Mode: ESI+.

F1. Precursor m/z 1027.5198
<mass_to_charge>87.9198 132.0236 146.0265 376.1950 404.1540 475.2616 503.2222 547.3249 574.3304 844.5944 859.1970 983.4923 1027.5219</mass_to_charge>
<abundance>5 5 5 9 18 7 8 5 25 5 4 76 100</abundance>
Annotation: Unknown. RT = 182 s

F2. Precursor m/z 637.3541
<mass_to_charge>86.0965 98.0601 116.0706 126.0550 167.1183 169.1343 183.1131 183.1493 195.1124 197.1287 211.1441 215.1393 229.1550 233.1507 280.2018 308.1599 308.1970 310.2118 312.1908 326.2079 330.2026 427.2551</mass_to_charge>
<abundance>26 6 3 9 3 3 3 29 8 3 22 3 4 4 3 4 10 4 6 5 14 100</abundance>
<ion>"C5H12N+" "C5H8NO+" "" "C6H8NO2+" "" "" "" "C10H19N2O+" "C10H15N2O2+" "" "C11H19N2O2+" "" "C11H21N2O3+" "" "" "" "C16H26N3O3+" "C16H28N3O3+" "" "C16H28N3O4+" "C15H28N3O5+" "C20H35N4O6+"</ion>
Annotation: Likely formula C30H48N6O9 ([M+H]+, ion C30H49N6O9+). Likely class: Polypeptides. RT = 174 s.
Structure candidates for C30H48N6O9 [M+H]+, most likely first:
CCC(C)C(NC(=O)C1CCCN1C(=O)C1CCCN1C(=O)C(NC(=O)C1CCC(=O)N1)C(C)C)C(=O)NC(C(=O)O)C(C)O (in silico), p=0.07
CC(C)CC(NC(=O)C1CCCN1C(=O)C1CCCN1C(=O)C(NC(=O)C1CCC(=O)N1)C(C)C)C(=O)NC(C(=O)O)C(C)O (in silico), p=0.07
other, p=0.86

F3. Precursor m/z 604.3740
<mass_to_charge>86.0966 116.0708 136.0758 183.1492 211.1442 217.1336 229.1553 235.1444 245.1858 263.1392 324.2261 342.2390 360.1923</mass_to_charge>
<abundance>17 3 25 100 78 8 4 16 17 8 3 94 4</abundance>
<ion>"C5H12N+" "" "C8H10NO+" "C10H19N2O+" "C11H19N2O2+" "C13H17N2O+" "C11H21N2O3+" "C13H19N2O2+" "C12H25N2O3+" "C14H19N2O3+" "" "C17H32N3O4+" ""</ion>
Annotation: Likely formula C31H49N5O7 ([M+H]+, ion C31H50N5O7+). RT = 180 s

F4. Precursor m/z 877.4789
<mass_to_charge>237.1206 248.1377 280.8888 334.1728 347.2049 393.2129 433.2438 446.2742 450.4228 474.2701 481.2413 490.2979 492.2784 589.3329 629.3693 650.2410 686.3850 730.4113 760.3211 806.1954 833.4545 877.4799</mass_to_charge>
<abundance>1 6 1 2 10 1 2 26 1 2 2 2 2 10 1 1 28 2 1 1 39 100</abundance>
<ion>"" "C11H19N3NaO2+" "" "" "" "" "" "" "" "" "" "" "" "" "" "" "" "" "" "" "" "C43H66N8NaO10+ (precursor)"</ion>
Annotation: Likely formula C43H66N8O10 ([M+Na]+, ion C43H66N8NaO10+). Likely class: Polypeptides. RT = 182 s.
Structure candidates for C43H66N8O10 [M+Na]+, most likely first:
CC(C)C(NC(=O)C(NC(=O)C1CCCN1C(=O)C(N)C(C)O)C(C)C)C(=O)NC(C(=O)N1CCCC1C(=O)N1CCCC1C(=O)NC(Cc1ccccc1)C(=O)O)C(C)C, p=0.48
other, p=0.52

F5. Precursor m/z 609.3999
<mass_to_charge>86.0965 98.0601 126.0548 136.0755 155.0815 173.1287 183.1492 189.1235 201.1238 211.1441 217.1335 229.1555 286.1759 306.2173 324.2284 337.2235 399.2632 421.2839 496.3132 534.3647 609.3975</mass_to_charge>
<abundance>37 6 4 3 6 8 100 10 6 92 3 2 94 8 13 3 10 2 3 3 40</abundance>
<ion>"C5H12N+" "C5H8NO+" "" "" "C7H11N2O2+" "C8H17N2O2+" "C10H19N2O+" "C8H17N2O3+" "C9H17N2O3+" "C11H19N2O2+" "" "" "C13H24N3O4+" "C17H28N3O2+" "C17H30N3O3+" "" "C24H35N2O3+" "" "" "" "C30H53N6O7+ (precursor)"</ion>
Annotation: Likely formula C30H52N6O7 ([M+H]+, ion C30H53N6O7+). Likely class: Polypeptides. RT = 175 s

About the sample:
Listed for the study as a whole: Pseudomonas, Bacillus
Instrument: Q Exactive
Sample: time: 24 hours; medium: LB
Title: Pseud Bac timecourse
